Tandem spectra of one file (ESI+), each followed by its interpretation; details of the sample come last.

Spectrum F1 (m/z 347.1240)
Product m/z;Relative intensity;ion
347.124;9999;C17H19N2O6+ (precursor)
287.103;2568;C15H15N2O4+
301.118;2484;C16H17N2O4+
241.097;2196;C14H13N2O2+
226.086;1750;C14H12NO2+
315.079;1300;
166.050;1271;C8H8NO3+
268.097;1252;C16H14NO3+
269.093;1239;C15H13N2O3+
182.081;1230;C9H12NO3+
138.055;1137;C7H8NO2+
329.113;947;C17H17N2O5+
311.102;926;C17H15N2O4+
319.129;887;C16H19N2O5+
286.107;848;C16H16NO4+
283.108;792;C16H15N2O3+
164.071;786;C9H10NO2+
240.102;657;C15H14NO2+
256.097;495;C15H14NO3+
267.113;452;C16H15N2O2+
329.149;435;
255.114;421;
259.108;405;C14H15N2O3+
198.091;403;C13H12NO+
92.049;334;C6H6N+
284.091;320;C16H14NO4+
227.082;303;C13H11N2O2+
120.044;292;C7H6NO+
258.113;291;C15H16NO3+
212.107;238;C14H14NO+
265.098;207;C16H13N2O2+
214.087;195;C13H12NO2+
315.133;188;
301.152;186;
273.123;185;C15H17N2O3+
293.092;177;C17H13N2O3+
ID: Likely formula C17H18N2O6 ([M+H]+, ion C17H19N2O6+). Estimated probability 0.81. RT 4.1 min.

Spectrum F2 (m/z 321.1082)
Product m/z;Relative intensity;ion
321.108;9999;C15H17N2O6+ (precursor)
261.087;3134;C13H13N2O4+
275.103;2239;C14H15N2O4+
257.092;1983;C14H13N2O3+
260.092;1399;C14H14NO4+
233.093;1114;C12H13N2O3+
303.133;958;
276.087;726;C14H14NO5+
259.108;638;C14H15N2O3+
303.097;629;C15H15N2O5+
154.050;626;C7H8NO3+
174.087;612;
293.113;572;C14H17N2O5+
286.071;555;C15H12NO5+
261.122;532;
289.119;497;
229.097;489;C13H13N2O2+
258.076;475;C14H12NO4+
303.170;370;
304.081;370;C15H14NO6+
234.076;368;C12H12NO4+
230.082;351;C13H12NO3+
210.076;339;C10H12NO4+
216.066;318;C12H10NO3+
168.065;313;C8H10NO3+
247.109;281;
289.154;277;
275.134;262;
271.108;252;
241.098;246;C14H13N2O2+
232.097;239;C13H14NO3+
214.087;212;
242.080;207;C14H12NO3+
304.119;206;
139.086;193;C7H11N2O+
120.081;183;C8H10N+
ID: The ion is C15H17N2O6+. Estimated probability 0.98. RT 4.2 min.

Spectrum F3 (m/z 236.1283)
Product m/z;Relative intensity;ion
204.102;9999;C12H14NO2+
236.128;1982;C13H18NO3+ (precursor)
176.107;887;C11H14NO+
147.068;443;
218.081;344;
ID: Likely formula C13H17NO3 ([M+H]+, ion C13H18NO3+). Estimated probability 0.88. RT 4.2 min.

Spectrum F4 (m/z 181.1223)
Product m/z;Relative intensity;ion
163.112;9999;C11H15O+
125.060;9350;C7H9O2+
181.122;3974;C11H17O2+ (precursor)
83.049;3391;C5H7O+
97.065;1803;C6H9O+
97.028;1322;C5H5O2+
95.049;1238;C6H7O+
121.101;1083;
93.070;979;C7H9+
145.101;956;
135.080;925;
120.044;897;
107.085;877;C8H11+
153.091;539;C9H13O2+
79.054;470;C6H7+
135.117;464;C10H15+
121.065;417;C8H9O+
81.070;357;
81.034;343;
ID: The ion is C11H17O2+. Estimated probability 1.00. RT 4.1 min.

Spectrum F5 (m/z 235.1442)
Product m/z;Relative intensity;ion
203.118;9999;C12H15N2O+
235.147;4126;C13H19N2O2+ (precursor)
86.096;3691;C5H12N+
132.081;1190;C9H10N+
188.094;410;
160.099;384;
203.091;319;
ID: The ion is C13H19N2O2+. Estimated probability 0.96. RT 4.1 min.

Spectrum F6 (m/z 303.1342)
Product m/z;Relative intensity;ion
303.134;9999;C16H19N2O4+ (precursor)
285.123;5639;C16H17N2O3+
257.127;558;
160.096;432;
286.129;422;
271.108;387;C15H15N2O3+
243.112;386;
259.144;384;C15H19N2O2+
285.089;383;
159.092;346;C10H11N2+
86.097;302;C5H12N+
275.138;282;C15H19N2O3+
285.157;271;
259.107;262;C14H15N2O3+
99.081;223;
95.049;215;
81.070;215;
109.065;202;
107.085;198;
229.100;188;
186.088;182;
267.115;181;
271.073;180;
101.060;170;
ID: Ion formula probably C16H19N2O4+. Estimated probability 0.79. RT 4.2 min.

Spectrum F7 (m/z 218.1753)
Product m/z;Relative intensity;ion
218.175;9999;C11H24NO3+ (precursor)
200.164;3010;C11H22NO2+
182.154;2420;C11H20NO+
81.070;1883;C6H9+
174.103;1852;
147.117;1846;C11H15+
95.085;1040;C7H11+
165.127;900;C11H17O+
123.117;812;C9H15+
85.065;680;C5H9O+
105.070;537;C8H9+
119.085;497;C9H11+
121.101;476;
183.138;436;C11H19O2+
91.054;309;C7H7+
107.085;256;C8H11+
83.086;222;C6H11+
97.065;221;C6H9O+
99.080;198;C6H11O+
79.054;176;C6H7+
123.080;168;
93.070;161;C7H9+
127.075;124;
137.132;124;C10H17+
135.117;122;C10H15+
109.065;118;
84.081;112;
102.055;105;
83.049;101;
ID: The ion is C11H24NO3+. Estimated probability 1.00. RT 4.0 min.

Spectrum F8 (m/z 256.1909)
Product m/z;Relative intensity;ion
116.071;9999;C5H10NO2+
256.191;6323;C14H26NO3+ (precursor)
188.128;5546;C9H18NO3+
98.060;3825;C5H8NO+
170.118;2001;C9H16NO2+
87.044;1371;C4H7O2+
184.133;1130;C10H18NO2+
152.107;1016;C9H14NO+
210.112;687;
84.081;519;C5H10N+
114.091;411;C6H12NO+
239.091;388;
196.096;383;
238.108;348;
102.055;340;
134.096;339;
178.085;329;
238.086;322;
164.070;308;
ID: The ion is C14H26NO3+. Estimated probability 0.93. RT 4.2 min.

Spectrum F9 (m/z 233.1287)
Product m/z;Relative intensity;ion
215.118;9999;C13H15N2O+
233.128;6415;C13H17N2O2+ (precursor)
200.094;370;
ID: Likely formula C13H16N2O2 ([M+H]+, ion C13H17N2O2+). Estimated probability 0.76. RT 4.1 min.

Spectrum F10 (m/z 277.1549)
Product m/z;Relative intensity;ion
277.155;9999;C15H21N2O3+ (precursor)
245.128;8339;C14H17N2O2+
259.144;1280;C15H19N2O2+
259.107;1059;
130.041;911;C9H6O+•
231.112;708;C13H15N2O2+
131.045;601;C4H7N2O3+
207.076;486;C10H11N2O3+
217.134;397;C13H17N2O+
120.066;351;C4H10NO3+
231.153;333;
203.121;303;
188.070;295;
260.094;283;
189.089;253;
231.076;251;
ID: The ion is C15H21N2O3+. Estimated probability 0.97. RT 4.1 min.

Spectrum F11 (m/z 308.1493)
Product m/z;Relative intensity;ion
290.139;9999;C16H20NO4+
244.133;2093;C15H18NO2+
308.150;1753;C16H22NO5+ (precursor)
272.128;668;C16H18NO3+
124.039;594;C6H6NO2+
138.055;463;C7H8NO2+
262.143;386;
206.045;385;
ID: Likely formula C16H21NO5 ([M+H]+, ion C16H22NO5+). Estimated probability 0.92. RT 4.1 min.

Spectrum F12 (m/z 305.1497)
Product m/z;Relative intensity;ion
305.150;9999;C16H21N2O4+ (precursor)
288.123;1727;C16H18NO4+
273.123;1681;C15H17N2O3+
287.139;1247;C16H19N2O3+
164.071;1121;C9H10NO2+
218.082;673;C12H12NO3+
287.102;500;
245.130;487;
228.102;466;C14H14NO2+
196.097;458;C10H14NO3+
136.076;438;C8H10NO+
256.096;400;C15H14NO3+
137.060;337;C8H9O2+
110.060;335;C6H8NO+
203.082;261;C11H11N2O2+
259.110;221;
122.060;204;C7H8NO+
214.087;199;C13H12NO2+
161.107;172;C10H13N2+
259.145;168;
229.135;155;
245.091;151;C13H13N2O3+
190.098;134;
95.049;130;C6H7O+
227.121;126;
109.065;126;C7H9O+
287.173;126;
269.091;124;
218.104;122;
273.090;108;
120.045;107;C7H6NO+
93.070;98;C7H9+
261.161;98;
120.081;98;C8H10N+
255.112;97;
263.103;93;C13H15N2O4+
ID: The ion is C16H21N2O4+. Estimated probability 0.98. RT 4.1 min.

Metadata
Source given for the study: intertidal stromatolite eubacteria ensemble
Instrument: Q Exactive
Study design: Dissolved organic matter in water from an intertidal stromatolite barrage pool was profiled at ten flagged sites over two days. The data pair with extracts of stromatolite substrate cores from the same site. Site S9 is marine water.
Sample metadata: method: C18 reverse phase, positive ESI, Q Exactive; site: S7; material: pool water (dissolved organic matter); setting: stromatolite barrage pool
Study: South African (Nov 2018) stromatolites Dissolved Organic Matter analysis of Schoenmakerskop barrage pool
